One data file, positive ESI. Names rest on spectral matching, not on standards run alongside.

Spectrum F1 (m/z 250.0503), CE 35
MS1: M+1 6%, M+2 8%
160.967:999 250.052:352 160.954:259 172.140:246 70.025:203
Composition C7H17KNO4S+; not identified further. Another ion of the same compound would help confirm this. RT 17.1 min.
Assigned peaks: m/z 160.967 C3H6KO3S+ (C4H11NO lost) | m/z 250.052 C7H17KNO4S+ precursor

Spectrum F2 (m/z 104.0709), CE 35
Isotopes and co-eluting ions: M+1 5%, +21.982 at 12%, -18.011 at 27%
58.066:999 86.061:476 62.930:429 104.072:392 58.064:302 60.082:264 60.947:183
C4H10NO2+; most likely C4H9NO2 as [M+H]+. No structure assigned. RT 17.1 min.
Possible structures for C4H9NO2 [M+H]+ (probability): gamma-Aminobutyric acid, NCCCC(=O)O (13%) | HBA, CC(O)CC(N)=O (8%) | 2-aminobutyric acid, CCC(N)C(=O)O (4%) | not listed (75%)
Assigned peaks: m/z 58.066 C3H8N+ (CH2O2 lost) | m/z 60.082 C3H10N+ (CO2 lost) | m/z 86.061 C4H8NO+ (H2O lost) | m/z 104.072 C4H10NO2+ precursor

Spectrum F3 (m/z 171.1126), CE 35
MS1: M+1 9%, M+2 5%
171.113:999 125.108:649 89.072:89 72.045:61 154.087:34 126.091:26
Composition C8H15N2O2+; not identified further. RT 17.2 min.
Assigned peaks: m/z 72.045 C3H6NO+ (C5H9NO lost) | m/z 89.072 C3H9N2O+ (C5H6O lost) | m/z 125.108 C7H13N2+ (CH2O2 lost) | m/z 126.091 C7H12NO+ (CH3NO lost) | m/z 154.087 C8H12NO2+ (NH3 lost) | m/z 171.113 C8H15N2O2+ precursor

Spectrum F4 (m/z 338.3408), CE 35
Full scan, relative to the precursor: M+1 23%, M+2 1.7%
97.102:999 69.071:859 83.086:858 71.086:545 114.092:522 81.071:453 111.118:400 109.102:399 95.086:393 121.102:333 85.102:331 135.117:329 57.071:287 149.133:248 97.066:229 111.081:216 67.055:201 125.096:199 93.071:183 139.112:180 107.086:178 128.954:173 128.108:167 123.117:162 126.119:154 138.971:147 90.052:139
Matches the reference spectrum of FA 22:1 amide: C22H43NO, ion [M+H]+. The chain is known only by its carbons and double bonds. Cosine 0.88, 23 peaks. RT 17.2 min.
Assigned peaks: m/z 57.071 C4H9+ | m/z 67.055 C5H7+ | m/z 69.071 C5H9+ | m/z 71.086 C5H11+ | m/z 81.071 C6H9+ | m/z 83.086 C6H11+ | m/z 85.102 C6H13+ | m/z 93.071 C7H9+ | m/z 95.086 C7H11+ | m/z 97.066 C6H9O+ | m/z 97.102 C7H13+ | m/z 107.086 C8H11+ | m/z 109.102 C8H13+ | m/z 111.081 C7H11O+ | m/z 111.118 C8H15+ | m/z 114.092 C6H12NO+ | m/z 121.102 C9H13+ | m/z 123.117 C9H15+ | m/z 125.096 C8H13O+ | m/z 128.108 C7H14NO+ | m/z 135.117 C10H15+ | m/z 139.112 C9H15O+ | m/z 149.133 C11H17+

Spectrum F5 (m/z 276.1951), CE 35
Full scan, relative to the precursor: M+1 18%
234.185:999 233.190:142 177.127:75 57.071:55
Composition C17H26NO2+; not identified further. RT 17.2 min.
Assigned peaks: m/z 57.071 C4H9+ | m/z 177.127 C12H17O+ (C5H9NO lost) | m/z 233.190 C16H25O+ (HNCO lost) | m/z 234.185 C15H24NO+ (C2H2O lost)

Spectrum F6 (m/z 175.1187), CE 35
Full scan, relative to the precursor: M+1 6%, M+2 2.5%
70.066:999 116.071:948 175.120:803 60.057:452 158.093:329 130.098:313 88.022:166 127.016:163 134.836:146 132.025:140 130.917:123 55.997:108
Tentative: Arginine (C6H14N4O2, [M+H]+), N=C(N)NCCCC(N)C(=O)O, or a close isomer. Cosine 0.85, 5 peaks. RT 17.3 min.
Assigned peaks: m/z 70.066 C4H8N+ | m/z 116.071 C5H10NO2+ (CH5N3 lost) | m/z 130.098 C5H12N3O+ (CH3NO lost) | m/z 158.093 C6H12N3O2+ (NH3 lost) | m/z 175.120 C6H15N4O2+ precursor

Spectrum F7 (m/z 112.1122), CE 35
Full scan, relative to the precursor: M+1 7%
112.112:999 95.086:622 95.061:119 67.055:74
Composition C7H14N+; not identified further. RT 17.3 min.
Assigned peaks: m/z 67.055 C5H7+ (C2H7N lost) | m/z 95.086 C7H11+ (NH3 lost) | m/z 112.112 C7H14N+ precursor

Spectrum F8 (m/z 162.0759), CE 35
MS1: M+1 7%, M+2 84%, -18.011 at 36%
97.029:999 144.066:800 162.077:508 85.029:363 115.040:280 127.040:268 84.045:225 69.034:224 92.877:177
Composition C6H12NO4+; not identified further. RT 17.4 min.
Assigned peaks: m/z 69.034 C4H5O+ (C2H7NO3 lost) | m/z 84.045 C4H6NO+ (C2H6O3 lost) | m/z 85.029 C4H5O2+ (C2H7NO2 lost) | m/z 97.029 C5H5O2+ (CH7NO2 lost) | m/z 115.040 C5H7O3+ (CH5NO lost) | m/z 127.040 C6H7O3+ (H2O + NH3 lost) | m/z 144.066 C6H10NO3+ (H2O lost) | m/z 162.077 C6H12NO4+ precursor

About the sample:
Organism or sample type: Homo sapiens
Instrument: Thermo Q Exactive Orbitrap
Treatment: IL-2 and IL-15 stimulation
Material: primary NK cells from blood
Time: day 3
Project: Primary human and mouse NK cell metabolomics
Accession: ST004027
